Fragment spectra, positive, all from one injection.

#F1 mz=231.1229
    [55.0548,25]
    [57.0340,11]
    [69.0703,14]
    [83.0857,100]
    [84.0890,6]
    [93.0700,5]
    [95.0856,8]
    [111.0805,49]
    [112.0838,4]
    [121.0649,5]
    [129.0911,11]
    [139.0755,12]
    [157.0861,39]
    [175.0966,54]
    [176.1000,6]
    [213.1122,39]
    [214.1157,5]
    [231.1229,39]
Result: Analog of Suberyl glycine (O=C(O)CCCCCCC(=O)NCC(=O)O); mass difference -0.9952, +CH -N. So [M+H]+ of C11H18O5. Treat the relationship as a lead only. RT = 2.4 min.
Peak assignments: 55.0548 C4H7+ (loss of C7H12O5); 69.0703 C5H9+ (loss of C6H10O5); 83.0857 C6H11+ (loss of C5H8O5); 93.0700 C7H9+ (loss of C4H10O5); 95.0856 C7H11+ (loss of C4H8O5); 111.0805 C7H11O+ (loss of C4H8O4); 121.0649 C8H9O+ (loss of C3H10O4); 129.0911 C7H13O2+ (loss of C4H6O3); 139.0755 C8H11O2+ (loss of C3H8O3); 157.0861 C8H13O3+ (loss of C3H6O2); 175.0966 C8H15O4+ (loss of C3H4O); 213.1122 C11H17O4+ (loss of H2O); 231.1229 C11H19O5+ (precursor)

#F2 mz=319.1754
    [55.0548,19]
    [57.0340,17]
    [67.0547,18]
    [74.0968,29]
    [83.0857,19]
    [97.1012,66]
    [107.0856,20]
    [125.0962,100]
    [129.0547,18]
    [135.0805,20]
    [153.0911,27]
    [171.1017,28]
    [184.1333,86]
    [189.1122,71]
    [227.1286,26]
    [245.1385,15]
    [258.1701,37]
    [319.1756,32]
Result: C15H27O7+; most likely C15H26O7 as [M+H]+. No structure assigned. Estimated probability 0.90. RT = 2.5 min.
Peak assignments: 55.0548 C4H7+; 57.0340 C3H5O+; 67.0547 C5H7+; 83.0857 C6H11+; 97.1012 C7H13+; 107.0856 C8H11+; 125.0962 C8H13O+ (loss of C7H14O6); 129.0547 C6H9O3+ (loss of C9H18O4); 135.0805 C9H11O+ (loss of C6H16O6); 153.0911 C9H13O2+ (loss of C6H14O5); 171.1017 C9H15O3+ (loss of C6H12O4); 189.1122 C9H17O4+ (loss of C6H10O3); 227.1286 C12H19O4+ (loss of C3H8O3); 245.1385 C12H21O5+ (loss of C3H6O2); 319.1756 C15H27O7+ (precursor)

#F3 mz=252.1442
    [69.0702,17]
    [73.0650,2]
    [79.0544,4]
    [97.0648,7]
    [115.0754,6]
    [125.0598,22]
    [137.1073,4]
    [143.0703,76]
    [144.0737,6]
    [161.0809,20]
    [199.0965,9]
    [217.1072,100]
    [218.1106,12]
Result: C10H22NO6+; most likely C10H18O6 as [M+NH4]+. No structure assigned. Likely class: Hydroxy acids and derivatives. Estimated probability 0.99. RT = 1.3 min.
Ranked candidates for C10H18O6 [M+NH4]+: 7-(2,3-dihydroxypropoxy)-7-oxoheptanoic acid, O=C(O)CCCCCC(=O)OCC(O)CO (in silico) (0.13); O=C(O)CCCCCC(=O)OC(CO)CO (in silico) (0.05); none of these (0.82)
Peak assignments: 69.0702 C5H9+ (loss of C5H13NO6); 97.0648 C6H9O+ (loss of C4H13NO5); 115.0754 C6H11O2+ (loss of C4H11NO4); 125.0598 C7H9O2+ (loss of C3H13NO4); 143.0703 C7H11O3+ (loss of C3H11NO3); 161.0809 C7H13O4+ (loss of C3H9NO2); 199.0965 C10H15O4+ (loss of 2 H2O + NH3); 217.1072 C10H17O5+ (loss of H2O + NH3)

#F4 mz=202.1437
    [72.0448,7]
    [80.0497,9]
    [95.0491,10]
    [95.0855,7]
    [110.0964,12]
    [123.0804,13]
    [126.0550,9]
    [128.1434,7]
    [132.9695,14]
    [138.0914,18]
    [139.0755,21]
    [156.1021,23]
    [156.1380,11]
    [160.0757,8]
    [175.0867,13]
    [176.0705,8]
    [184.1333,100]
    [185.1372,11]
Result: C10H20NO3+; most likely C10H19NO3 as [M+H]+. No structure assigned. Estimated probability 0.84. RT = 1.6 min.
Peak assignments: 72.0448 C3H6NO+ (loss of C7H14O2); 80.0497 C5H6N+ (loss of C5H14O3); 95.0491 C6H7O+ (loss of C4H13NO2); 95.0855 C7H11+ (loss of C3H9NO3); 110.0964 C7H12N+ (loss of C3H8O3); 123.0804 C8H11O+ (loss of C2H9NO2); 128.1434 C8H18N+ (loss of C2H2O3); 138.0914 C8H12NO+ (loss of C2H8O2); 139.0755 C8H11O2+ (loss of C2H9NO); 156.1021 C8H14NO2+ (loss of C2H6O); 156.1380 C9H18NO+ (loss of CH2O2); 184.1333 C10H18NO2+ (loss of H2O)

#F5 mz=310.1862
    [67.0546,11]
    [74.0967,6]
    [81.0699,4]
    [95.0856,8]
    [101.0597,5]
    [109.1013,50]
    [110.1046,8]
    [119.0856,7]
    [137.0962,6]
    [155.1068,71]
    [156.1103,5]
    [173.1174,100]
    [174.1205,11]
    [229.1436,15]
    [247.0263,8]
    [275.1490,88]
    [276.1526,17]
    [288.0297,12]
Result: C13H28NO7+; most likely C13H24O7 as [M+NH4]+. No structure assigned. Estimated probability 0.97. RT = 2.5 min.
Peak assignments: 67.0546 C5H7+; 81.0699 C6H9+; 95.0856 C7H11+; 101.0597 C5H9O2+; 109.1013 C8H13+; 119.0856 C9H11+ (loss of C4H17NO7); 137.0962 C9H13O+ (loss of C4H15NO6); 155.1068 C9H15O2+ (loss of C4H13NO5); 173.1174 C9H17O3+ (loss of C4H11NO4); 229.1436 C12H21O4+ (loss of CH7NO3); 275.1490 C13H23O6+ (loss of H2O + NH3)

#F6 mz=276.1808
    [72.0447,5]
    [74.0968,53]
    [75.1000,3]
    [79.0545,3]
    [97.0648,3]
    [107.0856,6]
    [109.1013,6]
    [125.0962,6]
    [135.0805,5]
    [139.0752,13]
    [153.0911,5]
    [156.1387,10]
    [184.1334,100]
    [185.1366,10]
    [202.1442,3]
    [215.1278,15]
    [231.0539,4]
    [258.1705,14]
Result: C13H26NO5+; most likely C13H25NO5 as [M+H]+. No structure assigned. Estimated probability 0.95. RT = 2.5 min.
Peak assignments: 72.0447 C3H6NO+; 74.0968 C4H12N+; 107.0856 C8H11+ (loss of C5H15NO5); 109.1013 C8H13+ (loss of C5H13NO5); 125.0962 C8H13O+ (loss of C5H13NO4); 135.0805 C9H11O+ (loss of C4H15NO4); 139.0752 C8H11O2+ (loss of C5H15NO3); 156.1387 C9H18NO+ (loss of C4H8O4); 184.1334 C10H18NO2+ (loss of C3H8O3); 215.1278 C11H19O4+ (loss of C2H7NO); 258.1705 C13H24NO4+ (loss of H2O)

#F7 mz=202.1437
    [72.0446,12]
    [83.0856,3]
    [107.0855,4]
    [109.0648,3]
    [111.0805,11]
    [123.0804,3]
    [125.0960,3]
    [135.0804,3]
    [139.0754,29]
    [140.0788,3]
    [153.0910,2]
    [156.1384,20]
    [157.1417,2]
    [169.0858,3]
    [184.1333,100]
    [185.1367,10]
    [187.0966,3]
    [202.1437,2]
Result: C10H20NO3+; most likely C10H19NO3 as [M+H]+. No structure assigned. Estimated probability 0.87. RT = 2.1 min.
Ranked candidates for C10H19NO3 [M+H]+: 8-(dimethylamino)-8-oxooctanoic acid, CN(C)C(=O)CCCCCCC(=O)O (in silico) (0.19); none of these (0.81)
Peak assignments: 72.0446 C3H6NO+ (loss of C7H14O2); 107.0855 C8H11+ (loss of C2H9NO3); 111.0805 C7H11O+ (loss of C3H9NO2); 139.0754 C8H11O2+ (loss of C2H9NO); 156.1384 C9H18NO+ (loss of CH2O2); 184.1333 C10H18NO2+ (loss of H2O); 202.1437 C10H20NO3+ (precursor)

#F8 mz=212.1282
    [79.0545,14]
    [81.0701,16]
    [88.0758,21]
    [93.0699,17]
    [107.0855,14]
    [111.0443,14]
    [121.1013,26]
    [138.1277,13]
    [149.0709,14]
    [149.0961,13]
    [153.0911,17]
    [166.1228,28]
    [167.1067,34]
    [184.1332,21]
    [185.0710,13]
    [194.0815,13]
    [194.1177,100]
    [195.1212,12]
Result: Ion formula C11H18NO3+; adduct and structure open. Estimated probability 0.99. RT = 2.5 min.
Peak assignments: 79.0545 C6H7+ (loss of C5H11NO3); 81.0701 C6H9+ (loss of C5H9NO3); 88.0758 C4H10NO+ (loss of C7H8O2); 93.0699 C7H9+ (loss of C4H9NO3); 107.0855 C8H11+ (loss of C3H7NO3); 111.0443 C6H7O2+ (loss of C5H11NO); 121.1013 C9H13+ (loss of C2H5NO3); 138.1277 C9H16N+ (loss of C2H2O3); 149.0961 C10H13O+ (loss of CH5NO2); 153.0911 C9H13O2+ (loss of C2H5NO); 166.1228 C10H16NO+ (loss of CH2O2); 167.1067 C10H15O2+ (loss of CH3NO); 184.1332 C10H18NO2+ (loss of CO); 194.1177 C11H16NO2+ (loss of H2O)

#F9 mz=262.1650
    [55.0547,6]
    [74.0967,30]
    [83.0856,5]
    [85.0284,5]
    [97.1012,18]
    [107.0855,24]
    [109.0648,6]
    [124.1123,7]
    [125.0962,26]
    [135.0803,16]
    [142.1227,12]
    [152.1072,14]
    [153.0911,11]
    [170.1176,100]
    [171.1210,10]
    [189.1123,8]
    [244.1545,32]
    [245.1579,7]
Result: C12H24NO5+; most likely C12H23NO5 as [M+H]+. No structure assigned. Likely class: Fatty Acyls. Estimated probability 0.96. RT = 2.3 min.
Ranked candidates for C12H23NO5 [M+H]+: NC(=O)CCCCCCCC(=O)OCC(O)CO (in silico) (0.16); none of these (0.84)
Peak assignments: 55.0547 C4H7+; 74.0967 C4H12N+ (loss of C8H12O5); 83.0856 C6H11+ (loss of C6H13NO5); 85.0284 C4H5O2+ (loss of C8H19NO3); 97.1012 C7H13+ (loss of C5H11NO5); 107.0855 C8H11+ (loss of C4H13NO5); 109.0648 C7H9O+ (loss of C5H15NO4); 124.1123 C8H14N+ (loss of C4H10O5); 125.0962 C8H13O+ (loss of C4H11NO4); 135.0803 C9H11O+ (loss of C3H13NO4); 142.1227 C8H16NO+ (loss of C4H8O4); 152.1072 C9H14NO+ (loss of C3H10O4); 153.0911 C9H13O2+ (loss of C3H11NO3); 170.1176 C9H16NO2+ (loss of C3H8O3); 189.1123 C9H17O4+ (loss of C3H7NO); 244.1545 C12H22NO4+ (loss of H2O)

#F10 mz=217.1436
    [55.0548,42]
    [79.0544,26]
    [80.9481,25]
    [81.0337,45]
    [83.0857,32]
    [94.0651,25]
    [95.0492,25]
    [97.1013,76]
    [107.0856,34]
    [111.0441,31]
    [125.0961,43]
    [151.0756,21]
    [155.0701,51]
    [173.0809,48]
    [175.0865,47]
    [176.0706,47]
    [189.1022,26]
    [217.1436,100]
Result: Ion formula C11H21O4+; adduct and structure open. Estimated probability 0.98. RT = 2.1 min.
Ranked candidates for C11H20O4 [M+H]+: Dimethyl azelate, COC(=O)CCCCCCCC(=O)OC (0.46); azelaic acid monoethyl ester, CCOC(=O)CCCCCCCC(=O)O (0.18); 4alpha-(3,5-dihydroxy-heptyl)-3alpha-methyl-2-oxetanone, CCC(O)CC(O)CCC1OC(=O)C1C (0.03); none of these (0.33)
Peak assignments: 55.0548 C4H7+ (loss of C7H14O4); 79.0544 C6H7+ (loss of C5H14O4); 81.0337 C5H5O+ (loss of C6H16O3); 83.0857 C6H11+ (loss of C5H10O4); 95.0492 C6H7O+ (loss of C5H14O3); 97.1013 C7H13+ (loss of C4H8O4); 107.0856 C8H11+ (loss of C3H10O4); 111.0441 C6H7O2+ (loss of C5H14O2); 125.0961 C8H13O+ (loss of C3H8O3); 151.0756 C9H11O2+ (loss of C2H10O2); 155.0701 C8H11O3+ (loss of C3H10O); 173.0809 C8H13O4+ (loss of C3H8); 217.1436 C11H21O4+ (precursor)

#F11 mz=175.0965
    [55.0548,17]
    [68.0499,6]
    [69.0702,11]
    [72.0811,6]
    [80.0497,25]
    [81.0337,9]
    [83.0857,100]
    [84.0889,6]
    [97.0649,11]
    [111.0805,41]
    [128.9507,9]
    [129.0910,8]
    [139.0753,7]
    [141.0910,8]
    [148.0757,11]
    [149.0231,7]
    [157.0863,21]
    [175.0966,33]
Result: Ion formula C8H15O4+; adduct and structure open. Likely class: Fatty Acyls. Estimated probability 1.00. RT = 2.4 min.
Peak assignments: 55.0548 C4H7+ (loss of C4H8O4); 69.0702 C5H9+ (loss of C3H6O4); 81.0337 C5H5O+ (loss of C3H10O3); 83.0857 C6H11+ (loss of C2H4O4); 97.0649 C6H9O+ (loss of C2H6O3); 111.0805 C7H11O+ (loss of CH2O2 + H2O); 129.0910 C7H13O2+ (loss of CH2O2); 139.0753 C8H11O2+ (loss of 2 H2O); 157.0863 C8H13O3+ (loss of H2O); 175.0966 C8H15O4+ (precursor)

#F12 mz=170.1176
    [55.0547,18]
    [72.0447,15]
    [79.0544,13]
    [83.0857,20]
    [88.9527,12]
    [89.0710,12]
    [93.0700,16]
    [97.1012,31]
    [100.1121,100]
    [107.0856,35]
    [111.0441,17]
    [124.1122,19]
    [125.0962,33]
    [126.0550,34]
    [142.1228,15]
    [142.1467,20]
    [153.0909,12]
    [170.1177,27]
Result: Ion formula C9H16NO2+; adduct and structure open. Estimated probability 1.00. RT = 2.1 min.
Peak assignments: 55.0547 C4H7+ (loss of C5H9NO2); 72.0447 C3H6NO+ (loss of C6H10O); 79.0544 C6H7+ (loss of C3H9NO2); 83.0857 C6H11+ (loss of C3H5NO2); 93.0700 C7H9+ (loss of C2H7NO2); 97.1012 C7H13+ (loss of C2H3NO2); 100.1121 C6H14N+ (loss of C3H2O2); 107.0856 C8H11+ (loss of CH5NO2); 111.0441 C6H7O2+ (loss of C3H9N); 124.1122 C8H14N+ (loss of CH2O2); 125.0962 C8H13O+ (loss of CH3NO); 126.0550 C6H8NO2+ (loss of C3H8); 142.1228 C8H16NO+ (loss of CO); 153.0909 C9H13O2+ (loss of NH3); 170.1177 C9H16NO2+ (precursor)

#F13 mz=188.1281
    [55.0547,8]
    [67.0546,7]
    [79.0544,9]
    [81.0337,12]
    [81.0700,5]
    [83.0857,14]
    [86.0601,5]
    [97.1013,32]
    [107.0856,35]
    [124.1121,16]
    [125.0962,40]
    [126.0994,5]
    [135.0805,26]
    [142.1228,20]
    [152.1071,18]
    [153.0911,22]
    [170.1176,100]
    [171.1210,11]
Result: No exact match. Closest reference: Azelaic acid, O=C(O)CCCCCCCC(=O)O ([M+H]+ 189.1121), shifted by -0.9840 (+HN -O). Formula C9H17NO3, [M+H]+. The link is tentative. RT = 1.5 min.
Peak assignments: 55.0547 C4H7+ (loss of C5H11NO3); 67.0546 C5H7+ (loss of C4H11NO3); 79.0544 C6H7+ (loss of C3H11NO3); 81.0700 C6H9+ (loss of C3H9NO3); 83.0857 C6H11+ (loss of C3H7NO3); 97.1013 C7H13+ (loss of C2H5NO3); 107.0856 C8H11+ (loss of CH7NO3); 124.1121 C8H14N+ (loss of CH2O2 + H2O); 125.0962 C8H13O+ (loss of CH5NO2); 135.0805 C9H11O+ (loss of 2 H2O + NH3); 142.1228 C8H16NO+ (loss of CH2O2); 152.1071 C9H14NO+ (loss of 2 H2O); 153.0911 C9H13O2+ (loss of H2O + NH3); 170.1176 C9H16NO2+ (loss of H2O)

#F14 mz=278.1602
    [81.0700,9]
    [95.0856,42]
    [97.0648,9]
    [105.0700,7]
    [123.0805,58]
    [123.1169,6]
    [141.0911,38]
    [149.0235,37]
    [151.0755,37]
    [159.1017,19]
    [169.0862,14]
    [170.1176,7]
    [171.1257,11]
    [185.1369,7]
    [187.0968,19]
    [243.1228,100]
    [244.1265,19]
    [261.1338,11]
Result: Ion formula C12H24NO6+; adduct and structure open. Estimated probability 0.98. RT = 1.4 min.
Peak assignments: 81.0700 C6H9+ (loss of C6H15NO6); 95.0856 C7H11+ (loss of C5H13NO6); 97.0648 C6H9O+ (loss of C6H15NO5); 105.0700 C8H9+ (loss of C4H15NO6); 123.0805 C8H11O+ (loss of C4H13NO5); 123.1169 C9H15+ (loss of C3H9NO6); 141.0911 C8H13O2+ (loss of C4H11NO4); 149.0235 C8H5O3+ (loss of C4H19NO3); 151.0755 C9H11O2+ (loss of C3H13NO4); 159.1017 C8H15O3+ (loss of C4H9NO3); 169.0862 C9H13O3+ (loss of C3H11NO3); 170.1176 C9H16NO2+ (loss of C3H8O4); 187.0968 C9H15O4+ (loss of C3H9NO2); 243.1228 C12H19O5+ (loss of H2O + NH3); 261.1338 C12H21O6+ (loss of NH3)

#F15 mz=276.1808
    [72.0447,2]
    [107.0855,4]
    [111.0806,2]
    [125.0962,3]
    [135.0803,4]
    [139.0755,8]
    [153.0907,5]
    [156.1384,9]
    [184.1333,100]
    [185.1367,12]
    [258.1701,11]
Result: C13H26NO5+; most likely C13H25NO5 as [M+H]+. No structure assigned. Estimated probability 0.98. RT = 2.0 min.
Ranked candidates for C13H25NO5 [M+H]+: CN(C)C(=O)CCCCCCC(=O)OCC(O)CO (in silico) (0.19); none of these (0.81)
Peak assignments: 107.0855 C8H11+ (loss of C5H15NO5); 139.0755 C8H11O2+ (loss of C5H15NO3); 156.1384 C9H18NO+ (loss of C4H8O4); 184.1333 C10H18NO2+ (loss of C3H8O3); 258.1701 C13H24NO4+ (loss of H2O)

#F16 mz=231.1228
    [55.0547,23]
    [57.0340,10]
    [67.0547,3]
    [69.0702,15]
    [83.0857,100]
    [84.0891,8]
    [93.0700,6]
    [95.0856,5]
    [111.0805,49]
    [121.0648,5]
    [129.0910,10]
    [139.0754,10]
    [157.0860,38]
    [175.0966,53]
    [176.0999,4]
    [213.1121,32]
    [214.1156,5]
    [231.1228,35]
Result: Ion formula C11H19O5+; adduct and structure open. Estimated probability 1.00. RT = 2.1 min.
Peak assignments: 55.0547 C4H7+ (loss of C7H12O5); 57.0340 C3H5O+ (loss of C8H14O4); 69.0702 C5H9+ (loss of C6H10O5); 83.0857 C6H11+ (loss of C5H8O5); 93.0700 C7H9+ (loss of C4H10O5); 95.0856 C7H11+ (loss of C4H8O5); 111.0805 C7H11O+ (loss of C4H8O4); 121.0648 C8H9O+ (loss of C3H10O4); 129.0910 C7H13O2+ (loss of C4H6O3); 139.0754 C8H11O2+ (loss of C3H8O3); 157.0860 C8H13O3+ (loss of C3H6O2); 175.0966 C8H15O4+ (loss of C3H4O); 213.1121 C11H17O4+ (loss of H2O); 231.1228 C11H19O5+ (precursor)

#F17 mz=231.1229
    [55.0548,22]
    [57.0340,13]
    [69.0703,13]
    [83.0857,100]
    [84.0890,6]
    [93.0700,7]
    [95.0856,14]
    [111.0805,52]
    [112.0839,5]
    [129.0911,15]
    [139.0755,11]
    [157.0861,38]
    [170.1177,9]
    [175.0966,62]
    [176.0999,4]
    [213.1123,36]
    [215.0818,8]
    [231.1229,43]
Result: C11H19O5+; most likely C11H18O5 as [M+H]+. No structure assigned. Estimated probability 0.83. RT = 1.4 min.
Ranked candidates for C11H18O5 [M+H]+: 8-(oxiran-2-ylmethoxy)-8-oxooctanoic acid, O=C(O)CCCCCCC(=O)OCC1CO1 (0.29); none of these (0.71)
Peak assignments: 55.0548 C4H7+ (loss of C7H12O5); 57.0340 C3H5O+ (loss of C8H14O4); 69.0703 C5H9+ (loss of C6H10O5); 83.0857 C6H11+ (loss of C5H8O5); 93.0700 C7H9+ (loss of C4H10O5); 95.0856 C7H11+ (loss of C4H8O5); 111.0805 C7H11O+ (loss of C4H8O4); 129.0911 C7H13O2+ (loss of C4H6O3); 139.0755 C8H11O2+ (loss of C3H8O3); 157.0861 C8H13O3+ (loss of C3H6O2); 175.0966 C8H15O4+ (loss of C3H4O); 213.1123 C11H17O4+ (loss of H2O); 231.1229 C11H19O5+ (precursor)

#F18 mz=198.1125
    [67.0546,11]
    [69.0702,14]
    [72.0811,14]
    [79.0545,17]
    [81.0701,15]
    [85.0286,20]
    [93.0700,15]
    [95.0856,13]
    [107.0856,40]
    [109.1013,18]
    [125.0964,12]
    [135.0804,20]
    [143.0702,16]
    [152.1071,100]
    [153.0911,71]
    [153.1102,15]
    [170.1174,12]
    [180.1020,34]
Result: C10H16NO3+; most likely C10H15NO3 as [M+H]+. No structure assigned. Estimated probability 0.72. RT = 1.4 min.
Peak assignments: 67.0546 C5H7+ (loss of C5H9NO3); 69.0702 C5H9+ (loss of C5H7NO3); 72.0811 C4H10N+ (loss of C6H6O3); 79.0545 C6H7+ (loss of C4H9NO3); 81.0701 C6H9+ (loss of C4H7NO3); 85.0286 C4H5O2+ (loss of C6H11NO); 93.0700 C7H9+ (loss of C3H7NO3); 95.0856 C7H11+ (loss of C3H5NO3); 107.0856 C8H11+ (loss of C2H5NO3); 109.1013 C8H13+ (loss of C2H3NO3); 125.0964 C8H13O+ (loss of C2H3NO2); 135.0804 C9H11O+ (loss of CH5NO2); 143.0702 C7H11O3+ (loss of C3H5N); 152.1071 C9H14NO+ (loss of CH2O2); 153.0911 C9H13O2+ (loss of CH3NO); 170.1174 C9H16NO2+ (loss of CO); 180.1020 C10H14NO2+ (loss of H2O)

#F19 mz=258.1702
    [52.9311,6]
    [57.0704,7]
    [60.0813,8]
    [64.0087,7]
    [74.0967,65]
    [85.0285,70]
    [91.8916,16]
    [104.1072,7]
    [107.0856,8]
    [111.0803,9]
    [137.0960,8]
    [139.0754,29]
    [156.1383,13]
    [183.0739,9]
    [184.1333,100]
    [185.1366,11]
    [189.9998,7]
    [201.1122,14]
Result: Ion formula C13H24NO4+; adduct and structure open. Estimated probability 0.99. RT = 1.4 min.
Peak assignments: 57.0704 C4H9+; 60.0813 C3H10N+ (loss of C10H14O4); 74.0967 C4H12N+ (loss of C9H12O4); 85.0285 C4H5O2+ (loss of C9H19NO2); 104.1072 C5H14NO+ (loss of C8H10O3); 107.0856 C8H11+ (loss of C5H13NO4); 111.0803 C7H11O+ (loss of C6H13NO3); 137.0960 C9H13O+ (loss of C4H11NO3); 139.0754 C8H11O2+ (loss of C5H13NO2); 156.1383 C9H18NO+ (loss of C4H6O3); 184.1333 C10H18NO2+ (loss of C3H6O2); 201.1122 C10H17O4+ (loss of C3H7N)

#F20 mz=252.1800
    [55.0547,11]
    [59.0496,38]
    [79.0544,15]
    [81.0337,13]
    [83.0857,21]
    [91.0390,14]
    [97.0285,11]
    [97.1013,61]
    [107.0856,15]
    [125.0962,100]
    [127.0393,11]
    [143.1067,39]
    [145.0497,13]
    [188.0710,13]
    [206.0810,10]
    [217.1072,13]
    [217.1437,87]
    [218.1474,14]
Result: C11H26NO5+; most likely C11H22O5 as [M+NH4]+. No structure assigned. Estimated probability 0.91. RT = 2.0 min.
Peak assignments: 55.0547 C4H7+ (loss of C7H19NO5); 59.0496 C3H7O+ (loss of C8H19NO4); 79.0544 C6H7+ (loss of C5H19NO5); 81.0337 C5H5O+ (loss of C6H21NO4); 83.0857 C6H11+ (loss of C5H15NO5); 91.0390 C3H7O3+ (loss of C8H19NO2); 97.0285 C5H5O2+ (loss of C6H21NO3); 97.1013 C7H13+ (loss of C4H13NO5); 107.0856 C8H11+ (loss of C3H15NO5); 125.0962 C8H13O+ (loss of C3H13NO4); 127.0393 C6H7O3+ (loss of C5H19NO2); 143.1067 C8H15O2+ (loss of C3H11NO3); 217.1437 C11H21O4+ (loss of H2O + NH3)

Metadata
Source: Homo sapiens
Acquired on: Q Exactive
Sample: material: human milk
Keywords: Human milk, Breastmilk
